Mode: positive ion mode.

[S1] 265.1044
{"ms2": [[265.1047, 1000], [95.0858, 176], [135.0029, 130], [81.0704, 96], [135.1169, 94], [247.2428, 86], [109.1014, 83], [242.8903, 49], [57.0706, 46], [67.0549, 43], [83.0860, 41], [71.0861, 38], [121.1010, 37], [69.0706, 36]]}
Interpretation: The ion is C12H18NaO5+. Another ion of the same compound would help confirm this. Estimated probability 0.92. Eluted at 3.4 min.
Annotated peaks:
265.1047 = C12H18NaO5+ (precursor)
135.1169 = C10H15+
121.1010 = C9H13+
109.1014 = C8H13+
95.0858 = C7H11+
83.0860 = C6H11+
81.0704 = C6H9+
71.0861 = C5H11+
69.0706 = C5H9+
67.0549 = C5H7+
57.0706 = C4H9+

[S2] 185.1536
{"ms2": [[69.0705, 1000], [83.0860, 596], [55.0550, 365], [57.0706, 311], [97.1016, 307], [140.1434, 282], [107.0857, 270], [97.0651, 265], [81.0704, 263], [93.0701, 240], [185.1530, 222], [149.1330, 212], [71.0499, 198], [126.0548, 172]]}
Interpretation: Formula only (level 4): ion C11H21O2+; adduct uncertain. Eluted at 0.2 min.
Annotated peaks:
185.1530 = C11H21O2+ (precursor)
149.1330 = C11H17+ (loss of 2 H2O)
107.0857 = C8H11+ (loss of C3H10O2)
97.1016 = C7H13+ (loss of C4H8O2)
97.0651 = C6H9O+ (loss of C5H12O)
93.0701 = C7H9+ (loss of C4H12O2)
83.0860 = C6H11+
81.0704 = C6H9+
71.0499 = C4H7O+
69.0705 = C5H9+
57.0706 = C4H9+
55.0550 = C4H7+

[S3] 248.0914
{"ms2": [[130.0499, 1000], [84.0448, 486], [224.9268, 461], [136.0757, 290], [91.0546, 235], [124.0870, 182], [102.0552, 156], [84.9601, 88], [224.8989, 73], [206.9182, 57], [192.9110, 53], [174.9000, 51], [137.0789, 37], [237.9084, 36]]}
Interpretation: The ion is C13H14NO4+. Estimated probability 0.97. Eluted at 1.6 min.
Annotated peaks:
136.0757 = C8H10NO+
130.0499 = C5H8NO3+
102.0552 = C4H8NO2+
91.0546 = C7H7+
84.0448 = C4H6NO+
Chance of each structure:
0.30 N-Phenylacetylglutamic acid, O=C(O)CCC(NC(=O)Cc1ccccc1)C(=O)O as [M+H-H2O]+
0.04 5-oxo-1-(2-phenylacetyl)pyrrolidine-2-carboxylic acid, O=C(O)C1CCC(=O)N1C(=O)Cc1ccccc1 as [M+H]+
0.03 N-(2,6-dioxooxan-3-yl)-2-phenylacetamide, O=C(Cc1ccccc1)NC1CCC(=O)OC1=O as [M+H]+
0.63 other

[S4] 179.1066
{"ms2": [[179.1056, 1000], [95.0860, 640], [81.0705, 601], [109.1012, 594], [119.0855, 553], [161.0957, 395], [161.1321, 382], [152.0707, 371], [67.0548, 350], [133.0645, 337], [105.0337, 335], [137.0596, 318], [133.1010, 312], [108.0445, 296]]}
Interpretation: The ion is C11H15O2+. Estimated probability 1.00. Eluted at 0.1 min.
Annotated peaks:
179.1056 = C11H15O2+ (precursor)
161.0957 = C11H13O+ (loss of H2O)
137.0596 = C8H9O2+ (loss of C3H6)
133.1010 = C10H13+ (loss of CH2O2)
133.0645 = C9H9O+ (loss of C2H6O)
119.0855 = C9H11+ (loss of C2H4O2)
109.1012 = C8H13+ (loss of C3H2O2)
105.0337 = C7H5O+ (loss of C4H10O)
95.0860 = C7H11+ (loss of C4H4O2)
81.0705 = C6H9+ (loss of C5H6O2)
67.0548 = C5H7+

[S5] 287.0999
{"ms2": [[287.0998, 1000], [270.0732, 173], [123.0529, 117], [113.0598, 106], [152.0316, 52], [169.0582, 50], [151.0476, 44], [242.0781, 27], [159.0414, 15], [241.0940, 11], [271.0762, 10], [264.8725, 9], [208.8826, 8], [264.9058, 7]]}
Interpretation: [M+Na]+ of C13H16N2O4. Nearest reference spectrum Phenylacetylglutamine, NC(=O)CCC(NC(=O)Cc1ccccc1)C(=O)O; the fit is partial, so an isomer is as likely. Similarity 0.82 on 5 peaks. Eluted at 1.6 min.
Annotated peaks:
287.0998 = C13H16N2NaO4+ (precursor)
270.0732 = C13H13NNaO4+ (loss of NH3)
169.0582 = C5H10N2NaO3+
152.0316 = C5H7NNaO3+
151.0476 = C5H8N2NaO2+
123.0529 = C4H8N2NaO+

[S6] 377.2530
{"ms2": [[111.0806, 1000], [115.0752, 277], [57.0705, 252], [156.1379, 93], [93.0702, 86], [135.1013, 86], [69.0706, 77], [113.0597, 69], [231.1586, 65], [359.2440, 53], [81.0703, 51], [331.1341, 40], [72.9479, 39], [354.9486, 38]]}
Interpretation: Tentative composition C19H37O7+. Another ion of the same compound would help confirm this. Estimated probability 0.74. Eluted at 3.7 min.
Annotated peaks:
359.2440 = C19H35O6+ (loss of H2O)
231.1586 = C12H23O4+
135.1013 = C6H15O3+
115.0752 = C6H11O2+
113.0597 = C6H9O2+
111.0806 = C7H11O+
93.0702 = C7H9+
81.0703 = C6H9+
69.0706 = C5H9+
57.0705 = C4H9+

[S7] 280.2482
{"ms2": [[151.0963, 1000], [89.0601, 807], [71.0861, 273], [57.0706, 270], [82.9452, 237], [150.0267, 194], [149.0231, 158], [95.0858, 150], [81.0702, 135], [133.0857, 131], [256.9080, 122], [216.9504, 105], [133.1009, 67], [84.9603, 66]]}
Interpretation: Likely formula C14H30O4 ([M+NH4]+, ion C14H34NO4+). Estimated probability 0.99. Eluted at 5.6 min.
Annotated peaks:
151.0963 = C6H15O4+
133.1009 = C10H13+
95.0858 = C7H11+
81.0702 = C6H9+
71.0861 = C5H11+
57.0706 = C4H9+
Chance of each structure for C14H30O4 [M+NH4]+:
0.27 2-[2-(2-octoxyethoxy)ethoxy]ethanol, CCCCCCCCOCCOCCOCCO
0.07 2-[2-(2-octan-2-yloxyethoxy)ethoxy]ethanol, CCCCCCC(C)OCCOCCOCCO
0.05 2-[2-(2-octan-3-yloxyethoxy)ethoxy]ethanol, CCCCCC(CC)OCCOCCOCCO
0.61 other

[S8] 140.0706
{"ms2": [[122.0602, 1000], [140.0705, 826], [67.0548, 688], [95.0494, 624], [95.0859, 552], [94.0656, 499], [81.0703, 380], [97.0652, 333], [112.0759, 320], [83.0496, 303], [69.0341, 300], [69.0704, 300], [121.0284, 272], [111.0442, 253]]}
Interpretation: The ion is C7H10NO2+. Estimated probability 0.98. Eluted at 0.2 min.
Annotated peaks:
140.0705 = C7H10NO2+ (precursor)
122.0602 = C7H8NO+ (loss of H2O)
112.0759 = C6H10NO+ (loss of CO)
111.0442 = C6H7O2+ (loss of CH3N)
97.0652 = C6H9O+ (loss of HNCO)
95.0494 = C6H7O+ (loss of CH3NO)
94.0656 = C6H8N+ (loss of CH2O2)
83.0496 = C5H7O+ (loss of C2H3NO)
81.0703 = C6H9+ (loss of CHNO2)
69.0704 = C5H9+ (loss of C2HNO2)
69.0341 = C4H5O+ (loss of C3H5NO)
67.0548 = C5H7+ (loss of C2H3NO2)

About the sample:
Acquired on: Q Exactive
Study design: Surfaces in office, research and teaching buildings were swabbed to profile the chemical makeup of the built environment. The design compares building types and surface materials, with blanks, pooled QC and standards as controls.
Run type: standard
Method: C18 positive ESI Q Exactive Plus
Study: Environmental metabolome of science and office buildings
Tags: built environment
